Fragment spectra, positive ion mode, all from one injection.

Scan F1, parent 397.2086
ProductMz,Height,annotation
95.0855,2,
107.0853,2,
109.1011,3,
149.0960,41,C10H13O+
154.1226,12,C9H16NO+
171.1489,4,C9H19N2O+
172.1337,4,
210.1852,5,C13H24NO+
334.1760,100,C17H24N3O4+ (loss of CH5NO2)
380.1813,18,C18H26N3O6+ (loss of NH3)
ID: Tentative composition C18H29N4O6+. Likely class: Carboxylic acids and derivatives. Confidence 0.81. Eluted at 8.0 min.

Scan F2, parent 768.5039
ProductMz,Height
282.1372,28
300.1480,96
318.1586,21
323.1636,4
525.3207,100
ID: Unknown. Eluted at 7.4 min.

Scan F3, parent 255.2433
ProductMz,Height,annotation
81.0699,1,C6H9+
83.0856,1,
84.0807,1,C5H10N+
95.0854,1,C7H11+
109.1010,1,
195.0804,1,
210.1850,21,C13H24NO+ (loss of C2H7N)
238.2164,11,C15H28NO+ (loss of NH3)
255.2428,100,precursor
ID: The ion is C15H31N2O+. Confidence 0.99. Eluted at 8.1 min.

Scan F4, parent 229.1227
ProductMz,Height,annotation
91.0542,4,C7H7+
109.1011,4,C8H13+
133.1011,20,C10H13+ (loss of C5H4O2)
151.1117,10,
159.0804,7,C11H11O+ (loss of C4H6O)
161.0960,5,C11H13O+ (loss of C4H4O)
179.1065,5,C11H15O2+ (loss of C4H2)
211.1117,3,C15H15O+ (loss of H2O)
215.1278,19,
229.1223,100,precursor
ID: The ion is C15H17O2+. Confidence 0.98. Eluted at 8.0 min.
Chance of each structure for C15H16O2 [M+H]+: O=C1C2C3CC4C5C(=O)C6(CCCCC16C35)C42 (6%); O=C1C2C3CC4C2C(=O)C25CCCCC12C3C45 (4%); other (90%)

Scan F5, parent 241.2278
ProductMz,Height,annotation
81.0700,1,C6H9+
84.0808,2,C5H10N+
95.0855,1,C7H11+
99.0440,1,
107.0855,1,
135.1168,1,
149.1325,1,
196.1695,16,C12H22NO+ (loss of C2H7N)
224.2010,12,C14H26NO+ (loss of NH3)
241.2274,100,precursor
ID: C14H29N2O+; most likely C14H28N2O as [M+H]+. No structure assigned. Confidence 0.76. Eluted at 7.7 min.

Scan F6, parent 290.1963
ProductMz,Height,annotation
85.0648,22,C5H9O+
111.0440,20,C6H7O2+
159.1167,40,C12H15+
177.1272,100,C12H17O+
195.1378,29,C12H19O2+ (loss of C2H9NO3)
205.1222,27,C13H17O2+ (loss of CH11NO3)
209.1535,80,C13H21O2+ (loss of CH7NO3)
223.1328,47,C13H19O3+ (loss of CH9NO2)
237.1484,20,C14H21O3+ (loss of 2 H2O + NH3)
255.1590,20,C14H23O4+ (loss of H2O + NH3)
ID: The ion is C14H28NO5+. Confidence 1.00. Eluted at 7.5 min.

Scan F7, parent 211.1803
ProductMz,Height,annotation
81.0700,7,C6H9+
93.0699,8,C7H9+
96.0807,6,C6H10N+
107.0855,8,C8H11+
110.0964,7,C7H12N+
121.1010,6,
149.1324,12,C11H17+ (loss of CH6N2O)
166.1590,100,C11H20N+ (loss of CH3NO)
184.0426,5,
194.1537,10,C12H20NO+ (loss of NH3)
ID: The ion is C12H23N2O+. Confidence 1.00. Eluted at 7.4 min.

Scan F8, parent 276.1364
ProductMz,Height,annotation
135.1166,24,C10H15+
145.1010,22,C11H13+
159.1167,28,
163.1116,33,C11H15O+
181.1221,43,
191.1064,51,
213.1039,24,
227.1277,100,
241.1432,38,
258.1256,50,C12H21NO3P+ (loss of H2O)
ID: Ion C12H23NO4P+; neutral C12H22NO4P, RDBE 3; structure open. Eluted at 7.5 min.

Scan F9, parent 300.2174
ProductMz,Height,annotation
81.0701,15,C6H9+
95.0855,23,C7H11+
109.1012,16,C8H13+
111.0441,30,C6H7O2+
187.1481,19,C14H19+
209.1900,39,C14H25O+ (loss of C2H5NO3)
237.1850,29,C15H25O2+ (loss of CH5NO2)
265.1799,45,C16H25O3+ (loss of H2O + NH3)
282.2071,26,C16H28NO3+ (loss of H2O)
283.1904,100,C16H27O4+ (loss of NH3)
ID: The ion is C16H30NO4+. Confidence 1.00. Eluted at 7.7 min.

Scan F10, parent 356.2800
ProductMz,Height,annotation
81.0701,14,C6H9+
84.0809,6,C5H10N+
93.0700,3,C7H9+
95.0855,6,C7H11+
123.1168,26,C9H15+
140.1071,5,C8H14NO+
140.1433,13,C9H18N+
154.1227,5,C9H16NO+
186.1490,4,C10H20NO2+
356.2802,100,precursor
ID: The ion is C20H38NO4+. Confidence 1.00. Eluted at 7.7 min.

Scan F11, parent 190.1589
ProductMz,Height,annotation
79.0544,6,C6H7+
81.0700,35,C6H9+
95.0854,20,C7H11+ (loss of C6H9N)
105.0698,8,C8H9+ (loss of C5H11N)
119.0853,7,C9H11+ (loss of C4H9N)
131.0854,20,C10H11+ (loss of C3H9N)
145.1010,9,C11H13+ (loss of C2H7N)
173.1323,24,C13H17+ (loss of NH3)
188.1431,8,
190.1588,100,precursor
ID: The ion is C13H20N+. Confidence 0.96. Eluted at 7.4 min.

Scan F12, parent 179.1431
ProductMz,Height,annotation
81.0701,21,C6H9+ (loss of C6H10O)
93.0699,18,C7H9+ (loss of C5H10O)
95.0856,32,C7H11+ (loss of C5H8O)
105.0699,18,C8H9+ (loss of C4H10O)
119.0856,37,C9H11+ (loss of C3H8O)
121.1012,16,
133.1012,23,C10H13+ (loss of C2H6O)
135.1168,26,C10H15+ (loss of C2H4O)
161.1325,79,C12H17+ (loss of H2O)
179.1429,100,precursor
ID: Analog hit: 10-Hydroxydecanoic acid | O=C(O)CCCCCCCCCO | [M+H-2H2O]+ | delta +26.0157 | +C2H2. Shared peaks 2, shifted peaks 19. Ion formula C12H19O+. Most simply C2H2 more (two carbons and a double bond), position undetermined. Eluted at 7.8 min.

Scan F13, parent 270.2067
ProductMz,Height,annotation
93.0698,37,C7H9+
95.0854,29,C7H11+
107.0854,27,C8H11+
119.0853,30,C9H11+
121.1010,36,
133.1009,61,C10H13+
189.1635,92,C14H21+ (loss of CH7NO3)
199.1478,26,C15H19+ (loss of H9NO3)
207.1741,49,C14H23O+ (loss of CH5NO2)
235.1690,100,C15H23O2+ (loss of H2O + NH3)
ID: C15H28NO3+; most likely C15H24O3 as [M+NH4]+. No structure assigned. Confidence 0.97. Eluted at 8.1 min.

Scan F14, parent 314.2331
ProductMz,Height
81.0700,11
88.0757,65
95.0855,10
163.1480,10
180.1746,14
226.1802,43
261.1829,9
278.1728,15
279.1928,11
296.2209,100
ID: Not annotated. Eluted at 8.0 min.

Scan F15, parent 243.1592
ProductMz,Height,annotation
81.0699,21,C6H9+
95.0854,33,C7H11+
119.0854,24,C9H11+
133.1010,20,C10H13+
137.1323,18,C10H17+
161.1323,100,C12H17+ (loss of CH6O4)
171.1166,23,C13H15+ (loss of H8O4)
179.1428,54,C12H19O+ (loss of CH2O2 + H2O)
189.1271,33,C13H17O+ (loss of 3 H2O)
243.1589,99,precursor
ID: The ion is C13H23O4+. Likely class: Fatty Acyls. Confidence 1.00. Eluted at 7.8 min.

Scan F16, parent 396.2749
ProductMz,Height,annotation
85.0649,100,C5H9O+
107.0855,14,C8H11+
109.0647,10,C7H9O+
121.1011,14,
131.0857,10,C10H11+
148.1121,12,C10H14N+
149.0961,36,C10H13O+
166.1227,42,C10H16NO+
167.1066,22,C10H15O2+
212.1644,44,C12H22NO2+
ID: C22H38NO5+; most likely C22H37NO5 as [M+H]+. No structure assigned. Confidence 0.71. Eluted at 7.8 min.

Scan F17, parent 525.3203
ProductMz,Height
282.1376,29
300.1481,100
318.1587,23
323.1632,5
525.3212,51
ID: Not annotated. Eluted at 7.4 min.

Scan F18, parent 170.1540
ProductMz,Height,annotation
93.0699,29,C7H9+ (loss of C3H11NO)
95.0855,30,C7H11+ (loss of C3H9NO)
97.0648,43,C6H9O+ (loss of C4H11N)
100.0756,33,C5H10NO+ (loss of C5H10)
107.0855,38,C8H11+ (loss of C2H9NO)
111.1168,39,C8H15+ (loss of C2H5NO)
114.0913,30,C6H12NO+ (loss of C4H8)
135.1167,100,C10H15+ (loss of H2O + NH3)
153.1273,91,C10H17O+ (loss of NH3)
170.1539,86,precursor
ID: The ion is C10H20NO+. Confidence 1.00. Eluted at 8.1 min.

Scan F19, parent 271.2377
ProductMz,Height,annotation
163.1479,2,C12H19+
180.1745,3,
226.1808,10,C13H24NO2+ (loss of C2H7N)
226.2161,18,
254.2113,100,C15H28NO2+ (loss of NH3)
271.2379,25,precursor
ID: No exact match. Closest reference: 3-hydroxylauroyl propane-1,3-diamine, CCCCCCCCCC(O)CC(=O)NCCCN ([M+H-H2O]+ 255.2431), shifted by +15.9949 (+O). (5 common, 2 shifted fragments) Ion formula C15H31N2O2+. The formula is firmer than the structure. Eluted at 7.4 min.

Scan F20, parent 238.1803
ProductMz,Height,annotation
81.0700,37,C6H9+
93.0699,19,C7H9+
95.0855,86,C7H11+
109.1012,74,C8H13+
119.0855,37,C9H11+
133.1011,37,C10H13+
151.1481,20,C11H19+ (loss of C3H5NO2)
175.1481,100,C13H19+ (loss of CH5NO2)
193.1585,43,C13H21O+ (loss of CH3NO)
210.1852,39,C13H24NO+ (loss of CO)
ID: The ion is C14H24NO2+. Confidence 0.97. Eluted at 7.9 min.

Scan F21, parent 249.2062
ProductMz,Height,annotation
79.0544,10,C6H7+
97.1012,13,C7H13+
115.1117,100,C7H15O+
117.0909,63,C6H13O2+
135.0382,19,
172.0968,10,
173.1535,59,C10H21O2+ (loss of C3H8O2)
185.0903,9,
231.0970,18,
231.1368,10,
ID: C13H29O4+; most likely C13H28O4 as [M+H]+. No structure assigned. Likely class: Organooxygen compounds. Confidence 0.96. Eluted at 8.1 min.

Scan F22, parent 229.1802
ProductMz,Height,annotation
81.0700,50,C6H9+
83.0856,60,C6H11+
84.0890,29,
95.0855,100,C7H11+
96.0888,61,
109.1012,70,C8H13+
110.1045,58,
166.1672,42,
176.1515,48,
229.1789,77,precursor
ID: The ion is C13H25O3+. Confidence 0.98. Eluted at 7.7 min.
Chance of each structure for C13H24O3 [M+H]+: 12-keto tridecanoic acid, CC(=O)CCCCCCCCCCC(=O)O (38%); other (62%)

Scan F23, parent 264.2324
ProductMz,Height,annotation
219.1742,100,C15H23O+ (loss of C2H7N)
264.2327,36,precursor
ID: The ion is C17H30NO+. Likely class: Benzene and substituted derivatives. Confidence 0.99. Eluted at 8.1 min.

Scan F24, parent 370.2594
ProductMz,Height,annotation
81.0700,3,
93.0699,2,
95.0856,14,C7H11+
97.1013,6,C7H13+
123.0803,4,
140.1070,100,C8H14NO+
154.1227,4,
158.1176,42,C8H16NO2+
209.1169,2,
334.2372,13,C20H32NO3+ (loss of 2 H2O)
ID: The ion is C20H36NO5+. Confidence 1.00. Eluted at 7.6 min.

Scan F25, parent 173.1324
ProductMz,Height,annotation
79.0543,3,C6H7+ (loss of C7H10)
81.0700,3,C6H9+ (loss of C7H8)
91.0542,8,C7H7+ (loss of C6H10)
93.0698,4,C7H9+ (loss of C6H8)
105.0699,5,C8H9+ (loss of C5H8)
117.0698,8,C9H9+ (loss of C4H8)
119.0855,4,C9H11+ (loss of C4H6)
131.0854,55,C10H11+ (loss of C3H6)
145.1011,11,C11H13+ (loss of C2H4)
173.1324,100,precursor
ID: The ion is C13H17+. Confidence 0.99. Eluted at 7.4 min.

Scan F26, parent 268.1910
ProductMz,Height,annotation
81.0700,40,C6H9+
95.0855,54,C7H11+
107.0855,42,C8H11+
121.1011,59,
137.1324,36,C10H17+
163.1481,40,C12H19+
177.1637,100,C13H21+ (loss of C2H5NO3)
187.1480,46,C14H19+ (loss of CH7NO3)
205.1586,100,C14H21O+ (loss of CH5NO2)
251.1640,39,C15H23O3+ (loss of NH3)
ID: C15H26NO3+; most likely C15H22O3 as [M+NH4]+. No structure assigned. Confidence 0.92. Eluted at 7.8 min.

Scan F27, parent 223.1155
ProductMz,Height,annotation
149.0234,10,
149.0420,11,C9H9S+ (loss of C4H10O)
151.0576,11,C9H11S+ (loss of C4H8O)
163.0576,72,C10H11S+ (loss of C3H8O)
167.0702,10,
172.1246,35,C13H16+•
176.0654,18,C11H12S+•
177.0732,83,C11H13S+ (loss of C2H6O)
205.1046,18,C13H17S+ (loss of H2O)
223.1147,100,precursor
ID: C13H19OS+; most likely C13H18OS as [M+H]+. No structure assigned. Likely class: Thiophenols. Confidence 0.90. Eluted at 7.9 min.

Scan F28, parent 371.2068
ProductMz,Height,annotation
81.0700,37,C6H9+
85.0649,23,C5H9O+
103.0389,18,C4H7O3+
109.0647,44,C7H9O+
111.0804,73,C7H11O+
127.0752,47,C7H11O2+
147.0803,100,C10H11O+
153.0909,60,C9H13O2+
171.1014,63,C9H15O3+
189.1119,23,C9H17O4+
ID: The ion is C19H31O7+. Confidence 0.99. Eluted at 8.0 min.

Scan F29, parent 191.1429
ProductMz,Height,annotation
81.0700,11,C6H9+
93.0699,15,C7H9+ (loss of C6H10O)
95.0855,10,C7H11+ (loss of C6H8O)
107.0855,16,C8H11+ (loss of C5H8O)
131.0854,34,C10H11+ (loss of C3H8O)
145.1011,11,C11H13+ (loss of C2H6O)
147.1168,19,C11H15+ (loss of C2H4O)
172.9554,18,
173.1324,84,C13H17+ (loss of H2O)
191.1430,100,precursor
ID: The ion is C13H19O+. Confidence 1.00. Eluted at 7.4 min.

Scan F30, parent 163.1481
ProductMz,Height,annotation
79.0544,17,C6H7+ (loss of C6H12)
81.0700,34,C6H9+ (loss of C6H10)
83.0856,6,C6H11+ (loss of C6H8)
93.0698,31,C7H9+ (loss of C5H10)
95.0855,38,C7H11+ (loss of C5H8)
105.0334,20,
107.0854,55,C8H11+ (loss of C4H8)
121.1011,55,
135.1167,10,C10H15+ (loss of C2H4)
163.1480,100,precursor
ID: The ion is C12H19+. Possibly formed in the source. Confidence 1.00. Eluted at 7.4 min.

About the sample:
Source given for the study: environmental samples
Instrument: Q Exactive
Preparation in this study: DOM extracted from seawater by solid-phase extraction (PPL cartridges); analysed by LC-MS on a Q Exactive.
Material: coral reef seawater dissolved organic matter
Setting: coral reef
Extract: solid-phase extraction (PPL)
Method: Q Exactive LC-MS
Title: DOM - Curacao Coral Reef
